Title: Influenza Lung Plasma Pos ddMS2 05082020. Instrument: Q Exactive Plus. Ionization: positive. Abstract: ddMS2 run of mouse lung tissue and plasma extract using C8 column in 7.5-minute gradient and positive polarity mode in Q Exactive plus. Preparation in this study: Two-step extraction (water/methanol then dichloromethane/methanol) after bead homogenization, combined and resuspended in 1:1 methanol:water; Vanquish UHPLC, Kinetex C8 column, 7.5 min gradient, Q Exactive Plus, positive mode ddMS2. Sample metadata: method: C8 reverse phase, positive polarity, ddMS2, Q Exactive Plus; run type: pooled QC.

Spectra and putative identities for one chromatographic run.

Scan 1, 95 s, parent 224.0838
67.0551:8[C5H7+] 125.0158:100[C7H6Cl+] 155.9752:7 163.0314:10[C10H8Cl+] 179.0627:38[C11H12Cl+] 189.0472:5[C12H10Cl+] 200.9731:8 206.0737:7[C12H13ClN+] 207.0577:73[C12H12ClO+] 224.0843:26[precursor]
Assignment: Composition C12H15ClNO+; not identified further. Likely class: Benzene and substituted derivatives. (p = 1.00)

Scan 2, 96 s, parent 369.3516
67.0551:19[C5H7+] 81.0707:39[C6H9+] 95.0862:42[C7H11+] 105.0705:21[C8H9+] 107.0862:16[C8H11+] 109.1018:32[C8H13+] 135.1173:26[C10H15+] 147.1173:46[C11H15+] 161.1329:34[C12H17+] 369.3523:100[precursor]
Assignment: Composition C27H45+; not identified further. (p = 1.00)

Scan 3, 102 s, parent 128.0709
55.0551:12[C4H7+] 57.0456:19 82.0659:100[C5H8N+] 86.0067:16 86.0609:9[C4H8NO+] 100.0763:16[C5H10NO+] 110.0606:9[C6H8NO+] 128.0711:85[precursor]
Assignment: Composition C6H10NO2+; not identified further. (p = 1.00)

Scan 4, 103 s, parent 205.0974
55.9353:10 118.0657:31[C8H8N+] 128.9513:9 132.0813:8[C9H10N+] 144.0813:17[C10H10N+] 146.0605:84[C9H8NO+] 159.0924:9[C10H11N2+] 163.9410:8 188.0712:100[C11H10NO2+] 194.9441:8
Assignment: Formula C11H12N2O2, ion [M+H]+. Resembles Tryptophan (NC(Cc1c[nH]c2ccccc12)C(=O)O) but not peak for peak; possibly an isomer. Belongs to Organoheterocyclic compounds / Indoles and derivatives.

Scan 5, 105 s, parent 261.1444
84.0451:74[C4H6NO+] 84.9605:6 86.0972:100[C5H12N+] 130.0505:13[C5H8NO3+] 132.1024:66[C6H14NO2+] 142.0505:6[C6H8NO3+] 198.1129:16[C10H16NO3+] 237.9091:15 244.1184:13[C11H18NO5+] 261.1467:33[precursor]
Assignment: [M+H]+ of gamma-Glutamylleucine (C11H20N2O5); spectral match. CC(C)CC(N=C(O)CCC(N)C(=O)O)C(=O)O Isomers are not excluded.

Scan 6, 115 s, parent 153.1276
55.0551:22[C4H7+] 67.0550:23[C5H7+] 69.0708:19[C5H9+] 79.0550:46[C6H7+] 83.0499:100[C5H7O+] 93.0706:35[C7H9+] 97.0655:23[C6H9O+] 107.0862:28[C8H11+] 111.9689:23 153.1279:21[precursor]
Assignment: Composition C10H17O+; not identified further. (p = 1.00)

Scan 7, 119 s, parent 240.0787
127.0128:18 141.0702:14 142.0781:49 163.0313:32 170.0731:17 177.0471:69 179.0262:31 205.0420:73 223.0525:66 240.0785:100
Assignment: Unknown.

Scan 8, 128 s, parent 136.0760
91.0549:100[C7H7+] 119.0359:4 136.0761:21[precursor]
Assignment: Composition C8H10NO+; not identified further. (p = 1.00)

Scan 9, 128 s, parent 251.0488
58.9959:14[C2H3S+] 88.0400:53[C3H6NO2+] 120.0449:51[C7H6NO+] 146.0604:10[C9H8NO+] 147.0557:100[C8H7N2O+] 164.0168:11[C8H6NOS+] 174.0555:8[C10H8NO2+] 178.0323:14[C9H8NOS+] 205.0438:10[C10H9N2OS+] 251.0491:78[precursor]
Assignment: Likely formula C11H10N2O3S ([M+H]+, ion C11H11N2O3S+). (p = 0.96).
Chance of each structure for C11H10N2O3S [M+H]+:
- O=C(O)C1CSC2(N1)C(=O)Nc1ccccc12 (26%)
- O=C(O)C1CSC2Nc3ccccc3C(=O)N21 (in silico) (9%)
- other (65%)

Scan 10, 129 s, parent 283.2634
55.0551:7[C4H7+] 57.0708:9[C4H9+] 69.0707:9[C5H9+] 71.0864:6[C5H11+] 81.0707:9[C6H9+] 83.0863:6[C6H11+] 89.0605:100 95.0864:7[C7H11+] 133.0864:47 177.1127:12
Assignment: Composition C18H35O2+; not identified further. (p = 1.00)

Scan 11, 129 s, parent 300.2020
70.0661:6 89.0604:100[C4H9O2+ (piece *CCOCCO)] 133.0864:53[C6H13O3+ (piece *CCOCCOCCO)] 177.1127:20 283.1756:95[C12H27O7+]
Assignment: C12H26O7, seen as [M+NH4]+; assigned to Hexaethylene glycol, OCCOCCOCCOCCOCCOCCO. Likely class: Organooxygen compounds. (p = 0.94).
Chance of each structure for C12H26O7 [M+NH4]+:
- Hexaethylene glycol, OCCOCCOCCOCCOCCOCCO (94%)
- other (6%)

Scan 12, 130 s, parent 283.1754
55.0551:6 57.0708:9 69.0708:9 71.0863:7 81.0707:7 89.0604:100[C4H9O2+] 95.0861:8 133.0865:44[C6H13O3+] 177.1127:12[C8H17O4+] 283.1771:15[precursor]
Assignment: Level 3: C12H26O7 | [M+H]+ | Hexaethylene glycol or isomer | O(CCO)CCOCCOCCOCCOCCO. Belongs to Organic oxygen compounds / Organooxygen compounds. Possibly an in-source product of 11.

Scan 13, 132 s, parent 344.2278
89.0604:100[C4H9O2+ (piece *CCOCCO)] 133.0863:55[C6H13O3+ (piece *CCOCCOCCO)] 177.1126:18[C8H17O4+ (piece *CCOCCOCCOCCO)] 327.2018:61
Assignment: C14H30O8, seen as [M+NH4]+; assigned to heptaethylene glycol, OCCOCCOCCOCCOCCOCCOCCO. Likely class: Organooxygen compounds. (p = 0.96).
Chance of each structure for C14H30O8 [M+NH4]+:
- heptaethylene glycol, OCCOCCOCCOCCOCCOCCOCCO (96%)
- other (4%)

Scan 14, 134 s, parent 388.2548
70.0660:6 89.0604:100[C4H9O2+ (piece *CCOCCO)] 133.0864:59[C6H13O3+ (piece *CCOCCOCCO)] 177.1127:24[C8H17O4+ (piece *CCOCCOCCOCCO)] 221.1393:5 283.1752:5 370.1257:4 371.2282:56[C16H35O9+]
Assignment: C16H34O9, seen as [M+NH4]+; assigned to Octaethylene glycol, OCCOCCOCCOCCOCCOCCOCCOCCO. Likely class: Organooxygen compounds. (p = 0.90).
Chance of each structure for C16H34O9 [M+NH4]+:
- Octaethylene glycol, OCCOCCOCCOCCOCCOCCOCCOCCO (90%)
- other (10%)

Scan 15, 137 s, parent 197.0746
91.0549:4[C7H7+] 93.0705:5[C7H9+] 120.0813:61[C8H10N+] 137.0425:8[C8H9S+] 146.0843:4 147.0920:5[C9H11N2+] 152.0531:5[C8H10NS+] 164.0407:35[C8H8N2S+•] 179.0642:100[C9H11N2S+] 197.0750:67[precursor]
Assignment: C9H13N2OS+ fits the precursor and fragments; [M+H]+ of C9H12N2OS. Structure not assigned.

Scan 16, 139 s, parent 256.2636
55.0551:5[C4H7+] 57.0708:11[C4H9+] 67.0551:3[C5H7+] 69.0706:5[C5H9+] 71.0864:6[C5H11+] 74.0608:4[C3H8NO+] 83.0862:3[C6H11+] 88.0765:12[C4H10NO+] 102.0918:9[C5H12NO+] 256.2640:100[precursor]
Assignment: Tentative: Palmitamide (C16H33NO, [M+H]+), CCCCCCCCCCCCCCCC(N)=O, or a close isomer. Lipid shorthand: FA 16:0 amide. Chain, branch and double-bond positions are not determined.

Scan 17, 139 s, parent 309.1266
88.0223:2[C3H6NS+] 90.0379:3[C3H8NS+] 132.0482:2[C5H10NOS+] 160.0431:39[C6H10NO2S+] 221.1112:9[C12H17N2S+] 245.1111:2[C14H17N2S+] 261.1061:18[C14H17N2OS+] 263.1224:2[C14H19N2OS+] 291.1170:11[C15H19N2O2S+] 309.1277:100[precursor]
Assignment: Tentative composition C15H21N2O3S+. (p = 0.59)

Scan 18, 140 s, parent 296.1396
91.0550:14[C7H7+] 118.0657:94[C8H8N+] 120.0449:26[C7H6NO+] 145.0764:56[C9H9N2+] 161.0716:11[C9H9N2O+] 177.1028:100[C10H13N2O+] 190.0616:40[C9H8N3O2+] 205.0851:24[C10H11N3O2+•] 264.1138:8[C16H14N3O+] 296.1402:84[precursor]
Assignment: Tentative composition C17H18N3O2+. Another ion of the same compound would help confirm this. (p = 0.61)

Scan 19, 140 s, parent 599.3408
70.0660:100[C4H8N+] 72.0817:15[C4H10N+] 84.0815:30[C5H10N+] 86.0972:49[C5H12N+] 110.0717:13[C5H8N3+] 129.1027:16[C6H13N2O+] 141.1027:30[C7H13N2O+] 169.0976:28[C8H13N2O2+] 201.1244:13[C9H17N2O3+] 371.2300:29
Assignment: Likely formula C27H46N6O9 ([M+H]+, ion C27H47N6O9+). Likely class: Polypeptides. (p = 0.96)

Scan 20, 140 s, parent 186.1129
80.0504:15[C5H6N+] 83.0863:33[C6H11+] 84.0452:20[C4H6NO+] 84.0815:17[C5H10N+] 84.9604:19 85.0291:14[C4H5O2+] 122.0970:15[C8H12N+] 126.0557:21[C6H8NO2+] 140.1075:100[C8H14NO+] 186.1132:62[precursor]
Assignment: Composition C9H16NO3+; not identified further. Likely class: Carboxylic acids and derivatives. (p = 0.98).
Chance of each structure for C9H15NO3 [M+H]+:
- N-[(3E)-hept-3-enoyl]glycine, CCCC=CCC(=O)NCC(=O)O (28%)
- other (72%)

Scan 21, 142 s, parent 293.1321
75.0271:3[C3H7S+] 90.0379:9[C3H8NS+] 110.0608:3[C6H8NO+] 116.0533:5[C5H10NS+] 144.0482:58[C6H10NOS+] 147.0918:2[C9H11N2+] 221.1113:35[C12H17N2S+] 275.1218:8[C15H19N2OS+] 293.1324:100[precursor]
Assignment: Tentative composition C15H21N2O2S+. (p = 0.64)

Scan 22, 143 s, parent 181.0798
105.0705:24[C8H9+] 107.0736:12[C7H9N+•] 116.9728:7 122.0970:67[C8H12N+] 127.0128:15 130.0656:5[C9H8N+] 131.0735:7 157.9932:10 164.0533:99[C9H10NS+] 181.0799:100[precursor]
Assignment: Likely formula C9H12N2S ([M+H]+, ion C9H13N2S+). Likely class: Benzene and substituted derivatives. (p = 0.87).
Chance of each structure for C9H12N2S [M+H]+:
- (2,6-dimethylphenyl)thiourea, Cc1cccc(C)c1NC(N)=S (45%)
- other (55%)

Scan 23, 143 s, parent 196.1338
60.0453:7[C2H6NO+] 67.0551:4[C5H7+] 109.0654:53[C7H9O+] 109.1017:19[C8H13+] 119.0860:4[C9H11+] 136.1125:12[C9H14N+] 137.0965:57[C9H13O+] 154.1230:100[C9H16NO+] 196.1338:11[precursor]
Assignment: Composition C11H18NO2+; not identified further. (p = 1.00)

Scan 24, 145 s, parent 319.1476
58.0660:2[C3H8N+] 71.0500:3[C4H7O+] 90.0379:7[C3H8NS+] 99.0448:3[C5H7O2+] 130.0326:11[C5H8NOS+] 170.0641:2[C8H12NOS+] 188.0747:2[C8H14NO2S+] 205.0802:4[C11H13N2S+] 221.1113:35[C12H17N2S+] 319.1481:100[precursor]
Assignment: Formula C17H22N2O2S ([M+H]+), rings plus double bonds: 8. No structure assigned.

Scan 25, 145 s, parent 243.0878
67.0550:2 81.0707:4 95.0861:3 145.0767:3[C9H9N2+] 170.0715:3[C10H8N3+] 172.0874:34[C10H10N3+] 198.0669:11[C11H8N3O+] 200.0823:5[C11H10N3O+] 216.0773:22[C11H10N3O2+] 243.0881:100[precursor]
Assignment: C12H10N4O2, [M+H]+: lumichrome or an isomer (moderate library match). Cc1cc2nc3[nH]c(=O)[nH]c(=O)c3nc2cc1C

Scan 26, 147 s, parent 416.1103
67.0550:14[C5H7+] 125.0158:100[C7H6Cl+] 138.0108:26[C7H5ClN+] 179.0627:27[C11H12Cl+] 186.0920:24[C12H12NO+] 187.0999:33[C12H13NO+•] 194.0733:46[C11H13ClN+] 207.0580:43[C12H12ClO+] 222.0685:94[C12H13ClNO+] 240.0788:57[C15H12O3+•]
Assignment: Likely formula C18H22ClNO8 ([M+H]+, ion C18H23ClNO8+). (p = 0.94).
Chance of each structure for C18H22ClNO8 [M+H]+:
- O=C(O)C1OC(ONC2(c3ccccc3Cl)CCCCC2=O)C(O)C(O)C1O (in silico) (22%)
- other (78%)

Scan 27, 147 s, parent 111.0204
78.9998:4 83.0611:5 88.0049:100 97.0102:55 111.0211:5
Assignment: No confident match or formula.

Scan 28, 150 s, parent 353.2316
55.0552:76[C4H7+] 83.0499:57[C5H7O+] 91.0549:32[C7H7+] 93.0706:26[C7H9+] 101.0604:100[C5H9O2+] 111.0446:85[C6H7O2+] 129.0551:43[C6H9O3+] 181.0865:29[C10H13O3+] 189.1644:26[C14H21+] 317.2117:52[C20H29O3+]
Assignment: Composition C20H33O5+; not identified further. (p = 1.00)

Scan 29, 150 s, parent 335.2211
55.0552:67[C4H7+] 79.0550:24[C6H7+] 83.0499:51[C5H7O+] 91.0549:22[C7H7+] 101.0604:100[C5H9O2+] 111.0447:68[C6H7O2+] 121.0654:23[C8H9O+] 129.0552:45[C6H9O3+] 147.0809:24[C10H11O+] 317.2119:26[C20H29O3+]
Assignment: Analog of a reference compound (CCC=CCC(O)C=CC1C(O)CC2OC(=CCCCC(=O)O)CC21); mass difference -15.9949, -O. 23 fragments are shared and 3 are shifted. Likely C20H30O4, observed as [M+H]+. The formula is firmer than the structure.

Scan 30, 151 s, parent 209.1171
67.0551:12[C5H7+] 81.0707:11[C6H9+] 93.0703:15[C7H9+] 95.0500:13[C6H7O+] 107.0498:34[C7H7O+] 127.0127:37 135.0809:100[C9H11O+] 167.1074:11[C10H15O2+] 181.0602:11 209.1174:45[precursor]
Assignment: Composition C12H17O3+; not identified further. May be an in-source fragment. (p = 0.99)

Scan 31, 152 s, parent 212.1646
55.0552:25[C4H7+] 67.0551:20[C5H7+] 69.0707:43[C5H9+] 81.0706:31[C6H9+] 83.0863:39[C6H11+] 93.0706:29[C7H9+] 107.0863:17[C8H11+] 149.1330:33[C11H17+] 166.1595:52[C11H20N+] 212.1652:100[precursor]
Assignment: Level 3: related to the [M+H-H2O]+ ion of Dodecanedioic acid, O=C(O)CCCCCCCCCCC(=O)O, with +HN -O (-0.9840 Da). (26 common, 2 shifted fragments) Ion formula C12H22NO2+. Probably O replaced by NH (such as acid to amide); the site is not known. The link is tentative.

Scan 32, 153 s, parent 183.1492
55.0551:6[C4H7+] 57.0708:39[C4H9+] 72.0816:100[C4H10N+] 83.0499:11[C5H7O+] 100.0763:80[C5H10NO+] 156.1387:8[C9H18NO+]
Assignment: Composition C10H19N2O+; not identified further. (p = 1.00)

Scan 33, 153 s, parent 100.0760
55.0551:100[C4H7+] 57.0708:75[C4H9+] 72.0816:5[C4H10N+] 83.0499:76[C5H7O+] 100.0763:93[precursor]
Assignment: Composition C5H10NO+; not identified further. (p = 1.00)

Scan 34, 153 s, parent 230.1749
55.0552:7[C4H7+] 69.0707:17[C5H9+] 72.0816:18[C4H10N+] 81.0706:10[C6H9+] 83.0863:18[C6H11+] 107.0861:8[C8H11+] 127.0330:10 149.1329:17[C11H17+] 166.1593:15[C11H20N+] 212.1652:100[C12H22NO2+]
Assignment: Likely formula C12H23NO3 ([M+H]+, ion C12H24NO3+). (p = 0.78)

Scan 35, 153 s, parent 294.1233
261.1028:11 262.0981:6[C16H12N3O+] 276.1136:76[C17H14N3O+] 277.1215:100[C17H15N3O+•] 294.1241:34[precursor]
Assignment: Composition C17H16N3O2+; not identified further. (p = 1.00)

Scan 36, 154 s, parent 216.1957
55.0551:59[C4H7+] 69.0707:50[C5H9+] 81.0707:45[C6H9+] 83.0863:79[C6H11+] 97.1018:52[C7H13+] 107.0862:37[C8H11+] 121.1016:29[C9H13+] 163.1486:100[C12H19+] 181.1593:65[C12H21O+] 198.1860:33[C12H24NO+]
Assignment: Composition C12H26NO2+; not identified further. Likely class: Fatty Acyls. (p = 1.00)

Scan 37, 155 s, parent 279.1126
133.0527:18[C8H7NO+•] 146.0605:13[C9H8NO+] 161.0713:8[C9H9N2O+] 173.0714:89[C10H9N2O+] 201.0665:26[C11H9N2O2+] 279.1131:100[precursor]
Assignment: Likely formula C17H14N2O2 ([M+H]+, ion C17H15N2O2+). (p = 1.00).
Chance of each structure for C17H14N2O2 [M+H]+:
- 3-benzyl-5-(4-hydroxyphenyl)-1H-pyrazin-2-one, O=c1[nH]cc(-c2ccc(O)cc2)nc1Cc1ccccc1 (15%)
- other (85%)

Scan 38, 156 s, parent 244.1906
55.0551:10[C4H7+] 69.0707:9[C5H9+] 81.0706:14[C6H9+] 83.0863:14[C6H11+] 95.0862:11[C7H11+] 97.1018:8[C7H13+] 107.0861:8[C8H11+] 163.1485:11[C12H19+] 180.1752:19[C12H22N+] 226.1807:100[C13H24NO2+]
Assignment: Likely formula C13H25NO3 ([M+H]+, ion C13H26NO3+). Likely class: Fatty Acyls. (p = 0.98).
Chance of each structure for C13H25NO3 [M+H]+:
- 13-amino-13-oxotridecanoic acid, NC(=O)CCCCCCCCCCCC(=O)O (in silico) (21%)
- other (79%)
